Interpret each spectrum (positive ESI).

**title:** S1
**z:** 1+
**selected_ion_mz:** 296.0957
296.0973,79 C10H18NO9+ precursor
278.1216,18
278.0865,69 C10H16NO8+ loss of H2O
260.0755,24 C10H14NO7+ loss of 2 H2O
232.0815,44 C9H14NO6+ loss of CH2O2 + H2O
218.0661,35 C8H12NO6+ loss of C2H6O3
214.0708,38 C9H12NO5+ loss of CH6O4
212.0557,17 C9H10NO5+ loss of CH8O4
152.0568,42
146.0448,62 C5H8NO4+
140.1433,41
134.0447,28 C4H8NO4+
133.0606,20
130.0863,44 C6H12NO2+
128.0343,35 C5H6NO3+
102.0549,20 C4H8NO2+
100.0393,22 C4H6NO2+
97.0285,23 C5H5O2+
88.0393,29 C3H6NO2+
84.0809,100 C5H10N+
81.0338,19 C5H5O+
58.0656,23 C3H8N+
Call: C10H18NO9+; most likely C10H17NO9 as [M+H]+. No structure assigned. Confidence 0.96. Retention 0.3 min.
Possible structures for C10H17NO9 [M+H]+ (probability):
O=C(O)CC(NCC1(O)OC(CO)C(O)C1O)C(=O)O: 0.20
O=C(O)CC(NCC(=O)C(O)C(O)C(O)CO)C(=O)O: 0.10
other: 0.70

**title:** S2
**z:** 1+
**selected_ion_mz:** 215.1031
215.1039,100 C9H15N2O4+ precursor
198.0768,21 C9H12NO4+ loss of NH3
197.0920,55 C9H13N2O3+ loss of H2O
193.0019,14
180.0663,16 C9H10NO3+ loss of H2O + NH3
179.0815,55 C9H11N2O2+ loss of 2 H2O
174.9914,19
170.0813,11 C8H12NO3+ loss of CH3NO
169.1337,19
161.0710,26 C9H9N2O+ loss of 3 H2O
157.0497,14 C7H9O4+ loss of C2H6N2
152.0706,21 C8H10NO2+ loss of CH5NO2
151.0873,14 C8H11N2O+ loss of CH2O2 + H2O
138.0550,11 C7H8NO2+ loss of C2H7NO2
137.0708,31 C7H9N2O+ loss of C2H6O3
133.0759,19 C8H9N2+ loss of CH6O4
114.0660,11
113.9636,24
86.0965,11 C5H12N+
84.0809,26 C5H10N+
72.0811,67 C4H10N+
70.0654,70 C4H8N+
Call: C9H15N2O4+; most likely C9H14N2O4 as [M+H]+. No structure assigned. Confidence 0.91. Retention 0.4 min.

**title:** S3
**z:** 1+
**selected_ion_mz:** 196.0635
196.0601,4
179.0813,3
172.9921,3
150.0548,2
127.0264,2
126.0219,100 C2H8NO3S+ loss of C4H6O
110.0600,8 C6H8NO+ loss of H6O3S
108.0113,4 C2H6NO2S+ loss of C4H8O2
87.0441,7
84.0809,3 C5H10N+
80.0497,2
71.0494,15 C4H7O+
Call: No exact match. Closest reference: Tau-C5:0, CCCCC(=O)NCCS(=O)(=O)O ([M+H]+ 210.0795), shifted by -14.0157 (-CH2). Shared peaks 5, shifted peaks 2. That gives C6H13NO4S ([M+H]+). Treat the relationship as a lead only. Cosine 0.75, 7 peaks. Retention 0.4 min.

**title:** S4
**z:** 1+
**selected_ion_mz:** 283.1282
283.1297,61 C13H19N2O5+ precursor
265.1205,13
237.1232,14 C12H17N2O3+ loss of CH2O2
222.1127,13 C12H16NO3+ loss of CH3NO2
182.0810,46 C9H12NO3+
165.0545,28 C9H9O3+
137.0454,14 C4H9O5+
136.0755,35 C8H10NO+
136.0618,100
130.0862,14 C6H12NO2+
120.0806,17 C8H10N+
116.0708,18 C5H10NO2+
110.0714,26
87.0441,13 C4H7O2+
86.0966,17 C5H12N+
84.0809,69 C5H10N+
84.0445,14 C4H6NO+
81.0336,12 C5H5O+
74.0603,91 C3H8NO+
72.0811,33 C4H10N+
70.0654,86 C4H8N+
56.0499,15 C3H6N+
Call: C13H19N2O5+; most likely C13H18N2O5 as [M+H]+. No structure assigned. Confidence 0.90. Retention 0.5 min.
Possible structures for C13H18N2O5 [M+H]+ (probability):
Thr-Tyr, CC(O)C(N)C(=O)NC(Cc1ccc(O)cc1)C(=O)O: 0.36
other: 0.64

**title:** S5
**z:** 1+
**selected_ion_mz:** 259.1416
259.1415,100 C13H20N2NaO2+ precursor
242.1502,6
199.1088,3 C12H16NaO+ loss of CH4N2O
197.1289,4
149.0595,4 C9H9O2+
141.0542,5
132.1019,33 C6H14NO2+
129.0656,16 C5H9N2O2+
123.1168,4 C9H15+
121.0647,3 C8H9O+
116.0704,5 C5H10NO2+
101.0710,48 C4H9N2O+
95.0604,4 C5H7N2+
86.0965,51 C5H12N+
86.0600,3 C4H8NO+
84.9596,4
84.0810,20 C5H10N+
84.0444,5 C4H6NO+
83.0607,3 C4H7N2+
72.0809,11 C4H10N+
70.0653,6 C4H8N+
58.0655,14 C3H8N+
Call: C13H20N2NaO2+; most likely C13H20N2O2 as [M+Na]+. No structure assigned. Another ion of the same compound would help confirm this. Confidence 0.91. Retention 0.8 min.

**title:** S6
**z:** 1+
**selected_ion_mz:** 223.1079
200.9718,5
179.1260,2
178.1227,11
178.1059,2
177.9564,4
177.1023,21 C10H13N2O+ loss of CH2O2
167.0899,7
166.0863,61 C9H12NO2+ loss of C2H3NO
165.0547,21 C9H9O3+ loss of C2H6N2
163.0386,3
155.9746,6
149.0599,2
135.0439,3
121.0840,9
121.0647,8 C8H9O+
120.0808,100 C8H10N+
119.0492,11 C8H7O+
93.0699,14 C7H9+
91.0542,5 C7H7+
79.0543,5 C6H7+
60.0812,4 C3H10N+
58.0656,16 C3H8N+
Call: C11H15N2O3+; most likely C11H14N2O3 as [M+H]+. No structure assigned. Confidence 0.77. Retention 0.9 min.
Possible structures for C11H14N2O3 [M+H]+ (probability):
Glycyl-phenylalanine, NCC(=O)NC(Cc1ccccc1)C(=O)O: 0.11
other: 0.89

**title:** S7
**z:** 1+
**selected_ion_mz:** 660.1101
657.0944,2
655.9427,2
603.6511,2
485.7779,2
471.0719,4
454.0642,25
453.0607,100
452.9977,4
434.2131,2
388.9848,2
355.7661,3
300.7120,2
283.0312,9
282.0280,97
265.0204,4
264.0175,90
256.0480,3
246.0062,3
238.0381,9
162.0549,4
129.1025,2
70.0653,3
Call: No confident match or formula. Retention 1.6 min.

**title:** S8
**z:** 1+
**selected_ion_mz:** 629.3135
441.1984,7
428.1074,4 C15H18N5O10+
397.1458,4
385.2456,18
358.3340,4
342.1311,9
329.2852,4 C23H37O+
296.1956,16 C15H26N3O3+
245.0767,22
217.0820,8
201.0872,5
198.1319,5
197.1287,64 C10H17N2O2+
169.1336,57 C9H17N2O+
129.1022,6 C6H13N2O+
116.0707,8 C5H10NO2+
102.0550,6 C4H8NO2+
86.0965,8 C5H12N+
84.0808,5 C5H10N+
84.0444,4 C4H6NO+
72.0811,19 C4H10N+
70.0655,100 C4H8N+
Call: C27H45N6O11+; most likely C27H44N6O11 as [M+H]+. No structure assigned. Class: Polypeptides. Confidence 0.98. Retention 1.8 min.
Possible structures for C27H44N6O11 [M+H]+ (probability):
CC(NC(=O)C(NC(=O)C(NC(=O)C1CCCN1C(=O)C(CCC(=O)O)NC(=O)C(N)CC(=O)O)C(C)C)C(C)C)C(=O)O (in silico): 0.13
other: 0.87

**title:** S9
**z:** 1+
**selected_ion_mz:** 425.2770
389.1706,2
341.1501,3
214.1265,12
213.1233,100 C10H17N2O3+
208.0969,10 C11H14NO3+
185.1649,5 C10H21N2O+
180.1020,2
140.0682,35
136.0754,5 C8H10NO+
129.1023,3
120.0811,5 C8H10N+
117.0740,2
116.0706,26 C5H10NO2+
110.0712,4 C5H8N3+
91.9273,3
86.0965,20 C5H12N+
84.0809,10 C5H10N+
84.0446,6 C4H6NO+
72.0811,12 C4H10N+
70.0654,54 C4H8N+
Call: C21H37N4O5+; most likely C21H36N4O5 as [M+H]+. No structure assigned. Confidence 0.99. Retention 1.9 min.
Possible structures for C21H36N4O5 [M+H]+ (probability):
CC(C)CC(N)C(=O)NC(C(=O)N1CCCC1C(=O)N1CCCC1C(=O)O)C(C)C: 0.08
CCC(C)C(N)C(=O)NC(C(=O)N1CCCC1C(=O)N1CCCC1C(=O)O)C(C)C (in silico): 0.05
CCC(C)C(NC(=O)C(N)C(C)C)C(=O)N1CCCC1C(=O)N1CCCC1C(=O)O (in silico): 0.04
other: 0.83

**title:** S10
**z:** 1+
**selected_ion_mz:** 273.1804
273.1806,100 C13H25N2O4+ precursor
256.1716,3
255.1702,15 C13H23N2O3+ loss of H2O
255.1121,2
246.0506,2
237.1602,6 C13H21N2O2+ loss of 2 H2O
232.9280,2
220.1525,1
219.1495,8 C13H19N2O+ loss of 3 H2O
211.1307,4
210.1489,5 C12H20NO2+ loss of CH5NO2
202.0611,3
194.1158,2 C11H16NO2+ loss of C2H9NO2
193.1216,4 C12H17O2+ loss of CH8N2O2
192.1377,2 C12H18NO+ loss of CH7NO3
184.1334,2 C10H18NO2+ loss of C3H7NO2
182.1541,2 C11H20NO+ loss of C2H5NO3
150.1277,2 C10H16N+
147.1167,1 C11H15+
86.0962,2 C5H12N+
84.0809,2 C5H10N+
70.0654,2 C4H8N+
Call: C13H25N2O4+; most likely C13H24N2O4 as [M+H]+. No structure assigned. Confidence 0.86. Retention 2.0 min.

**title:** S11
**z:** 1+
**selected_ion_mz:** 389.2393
314.2068,2
295.0990,2
224.0556,21
202.1265,3
201.1234,39 C9H17N2O3+
190.1265,4
189.1234,41 C8H17N2O3+
174.1320,8
173.1286,75 C8H17N2O2+
164.0341,9 C8H6NO3+
128.1068,4
120.0806,5 C8H10N+
116.0706,6 C5H10NO2+
110.0712,2
89.0597,2
87.0999,6
87.0554,5 C3H7N2O+
86.0965,100 C5H12N+
84.0810,10 C5H10N+
72.0810,6 C4H10N+
70.0653,7 C4H8N+
60.0449,4 C2H6NO+
Call: C17H33N4O6+; most likely C17H32N4O6 as [M+H]+. No structure assigned. Confidence 0.96. Retention 2.1 min.
Possible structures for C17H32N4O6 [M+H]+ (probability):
CC(C)CC(NC(=O)C(N)CO)C(=O)NC(CC(C)C)C(=O)NCC(=O)O (in silico): 0.12
CCC(C)C(NC(=O)C(N)CO)C(=O)NC(CC(C)C)C(=O)NCC(=O)O (in silico): 0.03
other: 0.85

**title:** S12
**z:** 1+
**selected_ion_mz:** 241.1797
224.1723,17
223.1692,91 C14H23O2+ loss of H2O
205.1589,15 C14H21O+ loss of 2 H2O
195.1012,9
187.1481,11 C14H19+ loss of 3 H2O
177.0908,16
163.1479,30 C12H19+ loss of C2H6O3
163.0754,7
149.0961,9
123.1168,27 C9H15+
121.1009,8 C9H13+
120.0806,7
117.0697,8 C9H9+
109.1011,32 C8H13+
107.0856,34 C8H11+
99.0803,7 C6H11O+
96.0888,8
95.0855,100 C7H11+
93.0698,9 C7H9+
86.0965,7
84.0809,14
81.0700,46 C6H9+
Call: The ion is best explained as C14H25O3+. Retention 2.2 min.

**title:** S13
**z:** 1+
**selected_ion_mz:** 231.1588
212.1360,6
195.1381,14 C12H19O2+ loss of 2 H2O
194.1253,6
186.0911,8
177.1274,12 C12H17O+ loss of 3 H2O
152.1149,12
151.1120,8 C10H15O+ loss of C2H8O3
149.1319,9 C11H17+ loss of CH6O4
136.1199,13
135.1167,100 C10H15+ loss of C2H8O4
134.1044,13
133.1011,20 C10H13+ loss of C2H10O4
125.0597,5 C7H9O2+
107.0855,6 C8H11+
95.0856,5 C7H11+
93.0696,8 C7H9+
86.0964,6
84.0808,5
81.0699,7 C6H9+
79.0544,5 C6H7+
72.0810,5
69.0701,5 C5H9+
Call: C12H23O4+; most likely C12H22O4 as [M+H]+. No structure assigned. Confidence 0.99. Retention 2.2 min.

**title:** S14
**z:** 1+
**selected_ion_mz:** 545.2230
362.1352,3
329.1486,10 C18H21N2O4+
321.0627,2
223.1080,4 C11H15N2O3+
217.0817,3
199.0709,6 C8H11N2O4+
189.0870,4
184.0734,2
181.0608,3
171.0766,3
166.0862,11 C9H12NO2+
137.0790,7
136.0756,100 C8H10NO+
126.0547,3
120.0806,15 C8H10N+
119.0490,3
116.0704,3
86.0964,6 C5H12N+
84.0808,2
84.0444,3
72.0809,5 C4H10N+
70.0654,6 C4H8N+
Call: C26H33N4O9+; most likely C26H32N4O9 as [M+H]+. No structure assigned. Class: Polypeptides. Confidence 0.97. Retention 2.3 min.
Possible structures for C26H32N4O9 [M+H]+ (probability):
NC(CCC(=O)O)C(=O)NC(CO)C(=O)NC(Cc1ccc(O)cc1)C(=O)NC(Cc1ccccc1)C(=O)O (in silico): 0.22
other: 0.78

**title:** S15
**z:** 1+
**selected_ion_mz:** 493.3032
312.2271,9 C16H30N3O3+
295.1642,38 C15H23N2O4+
200.1475,3
199.1439,49 C10H19N2O2+
185.1646,5 C10H21N2O+
182.0816,13 C9H12NO3+
172.1529,3
171.1490,50 C9H19N2O+
165.0544,3
148.0607,2
136.0756,7 C8H10NO+
130.0493,2
129.1018,6 C6H13N2O+
120.0804,5 C8H10N+
116.0707,7 C5H10NO2+
110.0711,7 C5H8N3+
87.0999,3
86.0965,100 C5H12N+
84.0809,7 C5H10N+
84.0443,6 C4H6NO+
72.0810,67 C4H10N+
70.0654,14 C4H8N+
Call: C25H41N4O6+; most likely C25H40N4O6 as [M+H]+. No structure assigned. Class: Polypeptides. Confidence 1.00. Retention 2.4 min.
Possible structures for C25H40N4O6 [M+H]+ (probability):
CCC(C)C(NC(=O)C(NC(=O)C(N)C(C)C)C(C)C)C(=O)NC(Cc1ccc(O)cc1)C(=O)O (in silico): 0.13
CC(C)CC(NC(=O)C(NC(=O)C(N)C(C)C)C(C)C)C(=O)NC(Cc1ccc(O)cc1)C(=O)O (in silico): 0.04
other: 0.83

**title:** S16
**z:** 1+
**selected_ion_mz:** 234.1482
234.1485,8 C14H20NO2+ precursor
218.1179,7 C13H16NO2+ loss of CH4
217.1415,15
216.1383,100 C14H18NO+ loss of H2O
204.1380,5 C13H18NO+ loss of CH2O
202.1181,12
201.1145,68
188.1074,7 C12H14NO+ loss of C2H6O
180.0437,4
179.1066,3
133.1011,4 C10H13+
84.9597,4
57.0703,3
Call: Composition C14H20NO2+; not identified further. Confidence 1.00. Retention 2.7 min.

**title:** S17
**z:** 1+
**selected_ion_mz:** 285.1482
267.1370,8 C18H19O2+ loss of H2O
240.1089,3
239.1062,21 C16H15O2+ loss of C2H6O
191.1064,13 C12H15O2+ loss of C6H6O
174.0997,4
173.0961,28 C12H13O+
148.0836,3
147.0804,27 C10H11O+
145.0648,6 C10H9O+
134.0680,10
133.0647,100 C9H9O+
121.0647,9 C8H9O+
107.0491,11 C7H7O+
105.0697,3
Call: Composition C18H21O3+; not identified further. Confidence 1.00. Retention 2.7 min.

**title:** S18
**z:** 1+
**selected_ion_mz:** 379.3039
325.2735,14 C20H37O3+ loss of 3 H2O
307.2628,35 C20H35O2+ loss of H8O4
289.2525,19 C20H33O+ loss of H10O5
163.1481,14 C12H19+
153.1273,20 C10H17O+
149.1324,59 C11H17+
147.1169,21 C11H15+
137.1324,49 C10H17+
135.1168,32 C10H15+
127.1118,15 C8H15O+
123.1167,98 C9H15+
121.1010,32 C9H13+
111.0804,100 C7H11O+
109.1012,55 C8H13+
107.0855,33 C8H11+
99.0805,23 C6H11O+
95.0854,77 C7H11+
93.0699,30 C7H9+
85.0649,51 C5H9O+
81.0700,73 C6H9+
71.0493,18 C4H7O+
69.0701,24 C5H9+
Call: C20H43O6+; most likely C20H42O6 as [M+H]+. No structure assigned. Confidence 0.94. Retention 2.8 min.

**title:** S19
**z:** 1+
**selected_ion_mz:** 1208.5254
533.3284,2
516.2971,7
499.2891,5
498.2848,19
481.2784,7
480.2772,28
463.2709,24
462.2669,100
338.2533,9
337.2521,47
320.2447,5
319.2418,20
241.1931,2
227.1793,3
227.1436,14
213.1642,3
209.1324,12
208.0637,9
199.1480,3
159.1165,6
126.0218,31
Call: Unknown. Retention 3.1 min.

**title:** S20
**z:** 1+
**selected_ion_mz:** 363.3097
335.2691,20
309.2774,42 C20H37O2+ loss of 3 H2O
291.2653,30
238.1076,20
177.1638,19 C13H21+
149.1326,40 C11H17+
149.0233,21
137.1322,33 C10H17+
135.1167,31 C10H15+
123.1167,67 C9H15+
121.1012,41 C9H13+
111.1166,19 C8H15+
111.0803,62 C7H11O+
109.1011,69 C8H13+
107.0855,35 C8H11+
99.0804,41 C6H11O+
95.0855,78 C7H11+
93.0700,30 C7H9+
85.0649,100 C5H9O+
81.0700,97 C6H9+
69.0702,36 C5H9+
57.0704,30 C4H9+
Call: C20H43O5+; most likely C20H42O5 as [M+H]+. No structure assigned. Confidence 0.92. Retention 3.3 min.

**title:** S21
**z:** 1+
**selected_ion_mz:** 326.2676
308.2576,35 C19H34NO2+ loss of H2O
291.1949,14
202.0836,11
159.1167,11 C12H15+
145.0840,17
144.0807,100 C10H10N+
123.1168,12 C9H15+
123.0437,12 C7H7O2+
121.1009,13 C9H13+
119.0854,14 C9H11+
111.0804,10 C7H11O+
109.1010,14 C8H13+
107.0853,17 C8H11+
105.0700,10 C8H9+
97.1010,14 C7H13+
95.0855,26 C7H11+
93.0699,12 C7H9+
83.0856,14 C6H11+
82.0652,23 C5H8N+
81.0700,27 C6H9+
69.0702,17 C5H9+
67.0546,12 C5H7+
Call: Composition C19H36NO3+; not identified further. Confidence 0.99. Retention 3.3 min.

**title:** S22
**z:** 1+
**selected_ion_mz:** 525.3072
360.2281,3
280.1733,5
279.1695,39 C15H23N2O3+
248.1466,3
247.1436,51 C14H19N2O2+
220.1528,5
219.1494,61 C13H19N2O+
185.1647,3
166.0865,13 C9H12NO2+
161.1322,3
134.0449,8 C4H8NO4+
133.0858,5
130.0864,3
121.0841,4
120.0807,95 C8H10N+
110.0711,4 C5H8N3+
91.9243,3
89.0596,17
86.0965,100 C5H12N+
81.0698,4
72.0811,29 C4H10N+
70.0655,5 C4H8N+
Call: C29H41N4O5+; most likely C29H40N4O5 as [M+H]+. No structure assigned. Confidence 0.96. Retention 3.3 min.
Possible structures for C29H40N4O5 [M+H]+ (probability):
CC(C)CC(NC(=O)C(NC(=O)C(N)Cc1ccccc1)C(C)C)C(=O)NC(Cc1ccccc1)C(=O)O (in silico): 0.18
CCC(C)C(NC(=O)C(NC(=O)C(N)Cc1ccccc1)C(C)C)C(=O)NC(Cc1ccccc1)C(=O)O (in silico): 0.05
other: 0.77

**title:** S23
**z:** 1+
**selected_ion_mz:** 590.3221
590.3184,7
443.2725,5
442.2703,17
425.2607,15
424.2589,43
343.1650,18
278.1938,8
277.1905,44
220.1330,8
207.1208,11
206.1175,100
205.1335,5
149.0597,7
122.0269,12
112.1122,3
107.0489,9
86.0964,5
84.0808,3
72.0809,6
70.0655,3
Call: No annotation. Retention 3.3 min.

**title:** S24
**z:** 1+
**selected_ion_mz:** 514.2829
496.2733,8 C26H42NO6S+ loss of H2O
478.2620,10 C26H40NO5S+ loss of 2 H2O
469.2499,2
461.2505,2
460.2532,7
371.2570,6 C24H35O3+
354.2498,4
353.2485,11
336.2393,5
335.2369,14 C24H31O+
209.1320,3
208.0637,4 C7H14NO4S+
197.1320,4 C15H17+
175.1114,5 C12H15O+
159.1168,5 C12H15+
147.1169,5 C11H15+
126.0219,100 C2H8NO3S+
121.1009,3 C9H13+
119.0854,2 C9H11+
95.0853,5 C7H11+
86.0965,5
85.0646,3 C5H9O+
Call: Level 3: related to the [M+H-H2O]+ ion of taurohyocholic acid, CC(CCC(=O)NCCS(=O)(=O)O)C1CCC2C3C(O)C(O)C4CC(O)CCC4(C)C3CCC12C, with +O (+15.9949 Da). (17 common, 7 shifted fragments) That gives C26H44NO7S+. The link is tentative. Retention 3.3 min.

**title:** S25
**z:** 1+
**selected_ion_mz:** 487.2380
389.2673,29 C24H37O4+ loss of H2O4S
371.2582,49 C21H39O3S+
354.2503,24
353.2482,100 C21H37O2S+
335.2356,25
307.2396,54 C23H31+
243.1379,85 C16H19O2+
199.1481,21 C15H19+
197.1317,28 C15H17+
161.1326,20 C12H17+
159.1163,23 C12H15+
157.1018,17 C12H13+
147.1165,20 C11H15+
145.1011,25 C11H13+
133.1008,25 C10H13+
121.1009,22 C9H13+
119.0854,20 C9H11+
107.0853,21 C8H11+
103.0388,25 C4H7O3+
95.0855,27 C7H11+
93.0698,21 C7H9+
81.0699,24 C6H9+
Call: C24H39O8S+; most likely C24H38O8S as [M+H]+. No structure assigned. Confidence 0.92. Retention 3.5 min.

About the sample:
Source: Mus musculus
Mass spectrometer: Q Exactive
Study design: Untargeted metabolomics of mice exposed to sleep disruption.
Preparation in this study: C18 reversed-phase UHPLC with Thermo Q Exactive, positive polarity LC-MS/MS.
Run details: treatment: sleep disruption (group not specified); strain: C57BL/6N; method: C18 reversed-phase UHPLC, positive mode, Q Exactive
Data set: ONR MouseStudy
Accession: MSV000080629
